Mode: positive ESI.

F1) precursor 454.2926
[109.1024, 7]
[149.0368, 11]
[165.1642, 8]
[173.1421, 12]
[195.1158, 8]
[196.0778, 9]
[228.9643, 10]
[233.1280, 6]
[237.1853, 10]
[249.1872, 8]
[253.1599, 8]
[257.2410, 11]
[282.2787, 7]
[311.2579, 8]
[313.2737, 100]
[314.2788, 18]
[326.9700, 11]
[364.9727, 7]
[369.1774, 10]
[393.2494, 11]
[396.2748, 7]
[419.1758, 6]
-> [M+H]+ of LPE 16:0, C21H44NO7P (rule-based lipid annotation). Branching and the place of the chain on the backbone are not determined. It comes off at 6.6 min.

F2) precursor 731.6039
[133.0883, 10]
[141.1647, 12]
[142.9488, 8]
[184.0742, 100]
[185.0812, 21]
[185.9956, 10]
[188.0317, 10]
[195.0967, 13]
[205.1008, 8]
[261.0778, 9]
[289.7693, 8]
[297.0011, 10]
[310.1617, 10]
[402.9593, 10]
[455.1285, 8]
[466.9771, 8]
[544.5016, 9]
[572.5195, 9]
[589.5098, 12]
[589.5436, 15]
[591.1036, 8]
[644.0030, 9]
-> Fragments are those of a sphingomyelin. Mass fits SM 36:1;O2, C41H83N2O6P, as [M+H]+. It comes off at 8.1 min.

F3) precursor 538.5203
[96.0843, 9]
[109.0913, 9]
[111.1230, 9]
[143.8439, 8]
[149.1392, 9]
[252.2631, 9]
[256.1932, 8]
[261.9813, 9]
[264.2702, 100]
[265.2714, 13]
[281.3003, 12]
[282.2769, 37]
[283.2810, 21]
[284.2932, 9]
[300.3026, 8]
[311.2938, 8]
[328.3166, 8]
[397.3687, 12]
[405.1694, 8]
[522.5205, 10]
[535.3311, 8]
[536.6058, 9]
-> Fragments are those of a ceramide. Mass fits Cer 18:1;O2/16:0, C34H67NO3, as [M+H]+. It comes off at 9.3 min.

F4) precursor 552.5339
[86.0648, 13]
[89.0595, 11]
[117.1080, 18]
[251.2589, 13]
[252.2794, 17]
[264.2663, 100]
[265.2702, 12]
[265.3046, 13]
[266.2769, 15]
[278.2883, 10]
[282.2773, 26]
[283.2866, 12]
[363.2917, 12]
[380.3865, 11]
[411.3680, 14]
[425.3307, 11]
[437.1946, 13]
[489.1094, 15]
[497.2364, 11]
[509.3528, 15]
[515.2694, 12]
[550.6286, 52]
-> Fragments are those of a ceramide. Mass fits Cer 18:1;O2/17:0, C35H69NO3, as [M+H]+. It comes off at 9.4 min.

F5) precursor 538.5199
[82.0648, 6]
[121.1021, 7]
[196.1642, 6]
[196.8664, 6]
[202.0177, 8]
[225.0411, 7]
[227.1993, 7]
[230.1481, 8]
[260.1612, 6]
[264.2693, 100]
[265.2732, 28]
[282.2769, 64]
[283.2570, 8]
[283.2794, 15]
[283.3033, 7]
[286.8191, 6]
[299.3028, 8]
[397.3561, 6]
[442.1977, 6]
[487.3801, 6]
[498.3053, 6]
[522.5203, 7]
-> Lipid: Cer 18:1;O2/16:0 (C34H67NO3, [M+H]+). It comes off at 9.5 min.

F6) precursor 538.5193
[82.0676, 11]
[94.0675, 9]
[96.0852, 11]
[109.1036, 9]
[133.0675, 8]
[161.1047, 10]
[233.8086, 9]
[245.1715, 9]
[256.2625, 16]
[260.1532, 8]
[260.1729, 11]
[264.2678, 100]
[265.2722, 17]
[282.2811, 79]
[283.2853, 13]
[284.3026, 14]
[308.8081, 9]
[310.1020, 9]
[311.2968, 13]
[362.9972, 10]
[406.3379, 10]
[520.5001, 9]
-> Lipid: Cer 18:1;O2/16:0 (C34H67NO3, [M+H]+). It comes off at 9.7 min.

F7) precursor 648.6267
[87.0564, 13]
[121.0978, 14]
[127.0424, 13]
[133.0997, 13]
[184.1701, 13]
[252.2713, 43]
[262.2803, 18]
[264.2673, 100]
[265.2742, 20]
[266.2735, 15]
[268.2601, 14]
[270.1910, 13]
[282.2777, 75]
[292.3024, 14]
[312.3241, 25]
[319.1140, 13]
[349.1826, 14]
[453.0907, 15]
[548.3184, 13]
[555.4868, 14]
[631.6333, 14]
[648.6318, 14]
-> [M+H]+ of Cer 18:1;O2/24:1, C42H81NO3 (rule-based lipid annotation). It comes off at 9.9 min.

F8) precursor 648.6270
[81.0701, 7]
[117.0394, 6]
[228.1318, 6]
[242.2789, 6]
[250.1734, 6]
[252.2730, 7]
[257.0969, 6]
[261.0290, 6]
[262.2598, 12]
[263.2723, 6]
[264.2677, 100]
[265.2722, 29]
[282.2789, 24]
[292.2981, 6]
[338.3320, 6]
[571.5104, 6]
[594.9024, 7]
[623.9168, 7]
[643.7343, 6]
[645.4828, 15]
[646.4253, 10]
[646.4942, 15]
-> Lipid: Cer 18:1;O2/24:1 (C42H81NO3, [M+H]+). Double-bond positions are not determined. It comes off at 10.0 min.

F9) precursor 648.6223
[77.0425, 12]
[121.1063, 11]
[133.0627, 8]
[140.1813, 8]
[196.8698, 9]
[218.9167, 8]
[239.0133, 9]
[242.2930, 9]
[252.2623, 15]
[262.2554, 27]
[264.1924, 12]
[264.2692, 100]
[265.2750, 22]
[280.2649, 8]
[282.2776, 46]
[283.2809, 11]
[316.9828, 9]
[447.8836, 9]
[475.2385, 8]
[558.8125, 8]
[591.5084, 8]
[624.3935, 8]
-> No annotation. It comes off at 10.6 min.

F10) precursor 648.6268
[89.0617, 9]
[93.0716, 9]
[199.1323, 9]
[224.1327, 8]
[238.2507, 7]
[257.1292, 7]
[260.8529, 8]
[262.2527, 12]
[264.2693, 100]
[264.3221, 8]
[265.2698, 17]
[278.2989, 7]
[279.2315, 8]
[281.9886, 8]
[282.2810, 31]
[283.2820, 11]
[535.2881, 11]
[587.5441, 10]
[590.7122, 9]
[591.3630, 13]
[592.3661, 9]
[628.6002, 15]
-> Head-group and chain ions give ceramide: Cer 18:1;O2/24:1, C42H81NO3, [M+H]+. It comes off at 10.6 min.

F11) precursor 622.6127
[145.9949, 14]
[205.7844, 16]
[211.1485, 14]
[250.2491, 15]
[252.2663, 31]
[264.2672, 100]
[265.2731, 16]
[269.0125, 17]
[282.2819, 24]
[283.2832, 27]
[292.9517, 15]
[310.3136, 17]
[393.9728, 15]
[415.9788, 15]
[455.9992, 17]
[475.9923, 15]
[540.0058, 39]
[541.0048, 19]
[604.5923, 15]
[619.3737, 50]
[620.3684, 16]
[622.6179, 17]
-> ceramide; Cer 18:1;O2/22:0; C40H79NO3; [M+H]+. Double-bond positions are not determined. It comes off at 10.7 min.

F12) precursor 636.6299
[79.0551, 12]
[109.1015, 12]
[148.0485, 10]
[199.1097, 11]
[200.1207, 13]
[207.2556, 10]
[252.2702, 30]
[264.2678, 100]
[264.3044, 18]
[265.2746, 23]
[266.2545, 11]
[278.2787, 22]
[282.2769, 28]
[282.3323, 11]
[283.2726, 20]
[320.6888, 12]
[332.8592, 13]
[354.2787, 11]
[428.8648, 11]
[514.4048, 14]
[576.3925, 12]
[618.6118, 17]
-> ceramide; Cer 18:1;O2/23:0; C41H81NO3; [M+H]+. Double-bond positions are not determined. It comes off at 10.8 min.

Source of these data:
Species named by the depositors: Homo sapiens
MS platform: maXis
Preparation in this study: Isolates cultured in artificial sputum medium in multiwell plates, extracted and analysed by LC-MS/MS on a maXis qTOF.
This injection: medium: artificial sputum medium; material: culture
Title: CF Strains ASM Media
